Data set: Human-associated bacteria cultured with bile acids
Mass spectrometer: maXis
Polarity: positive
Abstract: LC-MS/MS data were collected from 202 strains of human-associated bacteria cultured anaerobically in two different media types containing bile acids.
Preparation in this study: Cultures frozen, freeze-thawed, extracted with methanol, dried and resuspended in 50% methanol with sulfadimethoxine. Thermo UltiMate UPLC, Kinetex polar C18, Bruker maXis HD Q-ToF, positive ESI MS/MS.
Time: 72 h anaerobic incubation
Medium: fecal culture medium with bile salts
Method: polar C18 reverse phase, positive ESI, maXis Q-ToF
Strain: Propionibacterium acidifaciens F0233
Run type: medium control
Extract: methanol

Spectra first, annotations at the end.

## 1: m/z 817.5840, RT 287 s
355.263	100	C24H35O2+
356.266	29
373.273	49	C24H37O3+
374.278	13
## 2: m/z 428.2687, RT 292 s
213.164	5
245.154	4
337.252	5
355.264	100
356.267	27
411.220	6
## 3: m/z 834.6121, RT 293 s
355.263	13	C24H35O2+
373.274	10	C24H37O3+
431.277	100	C26H39O5+
432.280	11
449.287	6	C26H41O6+
## 4: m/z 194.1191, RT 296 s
79.051	9
97.992	9
107.049	72	C7H7O+ (C4H9NO lost)
110.973	5
133.064	11	C9H9O+ (C2H7NO lost)
135.044	100	C8H7O2+ (C3H9N lost)
135.105	5
136.048	7
155.078	6
180.891	5
## 5: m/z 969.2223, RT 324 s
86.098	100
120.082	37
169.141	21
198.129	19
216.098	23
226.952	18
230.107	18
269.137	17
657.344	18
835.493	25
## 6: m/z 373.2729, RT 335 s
81.070	20	C6H9+
93.069	21	C7H9+
133.102	20	C10H13+
135.115	28
145.102	29	C11H13+
159.122	17
161.132	19	C12H17+
235.173	18
245.156	21
355.265	100	C24H35O2+ (H2O lost)
## 7: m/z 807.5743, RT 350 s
415.281	100	C24H40NaO4+
416.285	25
433.292	15
## 8: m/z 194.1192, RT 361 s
107.049	39	C7H7O+ (C4H9NO lost)
108.055	12
135.045	100	C8H7O2+ (C3H9N lost)
155.032	6
194.119	5	C11H16NO2+ precursor
## 9: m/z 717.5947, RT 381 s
125.002	6
158.959	6
184.073	100	C5H15NO4P+
200.948	13
310.920	12
378.918	6
446.997	5
514.886	5
577.519	19
578.526	5	C33H73NO4P+ (C7H9NO2 lost)
## 10: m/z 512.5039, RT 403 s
88.076	6	C4H10NO+
102.092	9	C5H12NO+
256.264	100	C16H34NO+
257.269	12
274.276	12
283.263	85	C18H35O2+
284.267	12
311.295	5	C20H39O2+
512.504	37	C32H66NO3+ precursor
## 11: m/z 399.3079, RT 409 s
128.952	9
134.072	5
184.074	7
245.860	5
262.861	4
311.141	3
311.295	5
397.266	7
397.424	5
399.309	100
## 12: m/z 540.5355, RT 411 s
88.076	11	C4H10NO+
102.092	15	C5H12NO+
200.953	30
256.263	100	C16H34NO+
257.265	19
283.262	60	C18H35O2+
284.295	50	C18H38NO+
311.294	94	C20H39O2+
312.295	15
540.533	67	C34H70NO3+ precursor
## 13: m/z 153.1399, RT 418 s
79.056	3
95.060	2	C5H7N2+ (C4H10 lost)
96.080	12	C6H10N+ (C3H7N lost)
97.083	3
98.085	3
109.079	3
111.091	6	C6H11N2+ (C3H6 lost)
125.108	11	C7H13N2+ (C2H4 lost)
126.110	2
153.137	100	C9H17N2+ precursor

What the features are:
1 (817.5840): Composition C48H81O10+; not identified further.
Chance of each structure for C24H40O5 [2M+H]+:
  cholic acid, CC(CCC(=O)O)C1CCC2C3C(O)CC4CC(O)CCC4(C)C3CC(O)C12C: 30%
  none of these: 70%
2 (428.2687): No confident match or formula.
3 (834.6121): Tentative composition C48H84NO10+.
4 (194.1191): Composition C11H16NO2+; not identified further.
Chance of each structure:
  (4-carboxyphenyl)methyl-trimethylazanium, C[N+](C)(C)Cc1ccc(C(=O)O)cc1 as [M]+: 14%
  2-phenyl-2-(trimethylazaniumyl)acetate, C[N+](C)(C)C(C(=O)[O-])c1ccccc1 as [M+H]+: 3%
  C[N+](C)(C)CC(=O)c1ccc(O)cc1 as [M]+ (in silico): 3%
  none of these: 80%
5 (969.2223): No annotation.
6 (373.2729): Composition C24H37O3+; not identified further. Likely class: Steroids and steroid derivatives.
7 (807.5743): Composition C48H80NaO8+; not identified further.
8 (194.1192): Composition C11H16NO2+; not identified further.
9 (717.5947): Fragments are those of a sphingomyelin. Mass fits SM 35:1;O2, C40H81N2O6P, as [M+H]+. Sum composition; the individual chains are not resolved.
10 (512.5039): Composition C32H66NO3+; not identified further.
11 (399.3079): Not annotated.
12 (540.5355): Composition C34H70NO3+; not identified further.
13 (153.1399): Composition C9H17N2+; not identified further. Likely class: Azepanes.
